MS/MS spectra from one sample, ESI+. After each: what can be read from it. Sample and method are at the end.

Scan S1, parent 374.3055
(100.0753 25) C5H10NO+; (107.0881 26); (109.1009 22) C8H13+; (119.0844 23)
(121.0997 31); (135.1173 29) C10H15+; (145.1015 32) C11H13+; (147.1174 69) C11H15+
(149.1319 41) C11H17+; (159.1180 42); (161.1322 63) C12H17+; (163.1122 29)
(163.1489 30); (173.1325 33) C13H17+; (175.1105 21); (175.1467 49)
(177.1278 58) C12H17O+; (180.1386 26); (185.1330 22) C14H17+; (187.1504 31)
(189.1283 24) C13H17O+; (189.1638 37) C14H21+; (191.1420 35); (201.1637 93) C15H21+
(203.1432 30) C14H19O+; (211.1485 42); (215.1799 62) C16H23+; (229.1613 26)
(229.1970 33); (243.2081 21); (257.1903 21) C18H25O+; (321.2583 63) C24H33+ (loss of 2 H2O + NH3)
(339.2681 100) C24H35O+ (loss of H2O + NH3); (340.2739 27); (356.2938 94) C24H38NO+ (loss of H2O); (357.2962 28)
ID: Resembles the [M+H-H2O]+ spectrum of glycodeoxycholic acid (CC(CCC(=O)NCC(=O)O)C1CCC2C3CCC4CC(O)CCC4(C)C3CC(O)C12C, m/z 432.3108); the precursor differs by -C2H2O2. (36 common, 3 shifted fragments) Ion formula C24H40NO2+. The link is tentative. Retention time: 5.0 min.

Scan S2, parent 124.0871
(106.0564 3); (107.0610 10) C6H7N2+ (loss of NH3); (122.0963 4); (124.0870 100) C6H10N3+ (precursor)
ID: Likely formula C6H9N3 ([M+H]+, ion C6H10N3+). Retention time: 12.2 min.
Candidates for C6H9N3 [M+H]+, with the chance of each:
- 31% benzene-1,3,5-triamine, Nc1cc(N)cc(N)c1
- 18% benzene-1,2,4-triamine, Nc1ccc(N)c(N)c1
- 51% something else

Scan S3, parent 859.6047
(184.0746 16); (244.9974 5); (283.9929 6); (315.1556 6) C17H24NaO4+
(441.2982 100); (442.3026 25)
ID: Ion formula C52H84NaO8+; adduct and structure open. Class: Benzene and substituted derivatives. Retention time: 8.5 min.

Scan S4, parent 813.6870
(149.0486 2); (184.0743 100) C5H15NO4P+; (185.0798 3); (222.0908 2)
(225.0449 7); (227.1282 2); (239.0948 18); (240.0977 2)
(266.9934 3); (285.0044 3); (299.0632 17); (300.0640 5)
(301.0601 3); (314.2717 2); (344.9684 2); (345.9847 3)
(355.0697 28); (356.0651 5); (359.0301 9); (360.0313 4)
(373.0841 3); (415.0454 4); (417.0322 3); (418.9967 3)
(420.9965 2); (498.1930 2); (504.1255 2); (587.5452 2)
(627.5272 3)
ID: Lipid: SM 42:2;O2 (C47H93N2O6P, [M+H]+). Retention time: 9.2 min.

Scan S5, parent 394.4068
(102.0939 5); (144.1415 2); (184.0780 5); (213.1571 3)
(312.3267 100) C20H42NO+ (loss of C6H10); (313.3302 18); (394.4012 21) C26H52NO+ (precursor)
ID: Likely formula C26H51NO ([M+H]+, ion C26H52NO+). Class: Fatty Acyls. Retention time: 9.0 min.
Candidates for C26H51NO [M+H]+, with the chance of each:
- 17% CCCCCCCCCCCCCCCCCCCC(=O)NC1CCCCC1 (in silico)
- 83% something else

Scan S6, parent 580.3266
(142.9395 7); (148.0036 100); (149.0066 3); (149.9992 5) C5H5NNaOS+
(163.1554 2); (184.0781 3); (254.2022 2); (272.0938 3)
(291.1545 2); (378.1667 2); (379.2965 2); (380.1859 2)
(400.2961 7); (401.2806 4); (419.2849 3); (455.3091 20)
(456.3207 5); (461.2375 2); (504.3244 2); (506.3103 3)
(508.2816 3); (526.2961 72); (527.2977 28); (527.3535 2)
(528.3041 7); (544.3055 27); (545.3112 9); (546.3168 4)
(562.3171 15) C29H49NNaO6S+ (loss of H2O); (563.3219 7); (564.3005 3); (577.2764 8)
(578.2744 6)
ID: Likely formula C29H51NO7S ([M+Na]+, ion C29H51NNaO7S+). Class: Steroids and steroid derivatives. Retention time: 4.7 min.
Candidates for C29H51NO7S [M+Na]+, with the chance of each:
- 30% CC(CCCC(C)C1CCC2C3C(O)CC4CC(O)CCC4(C)C3CC(O)C12C)C(=O)NCCS(=O)(=O)O
- 70% something else

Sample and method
Organism listed for the study: Chordata
Instrument: maXis
Sample: health: no disease reported; extract: methanol (100%); method: C18 reverse phase, ESI positive, maXis Impact HD; material: feces (bile acid extract); animal group: fish
Dataset: TEST Bile Acids
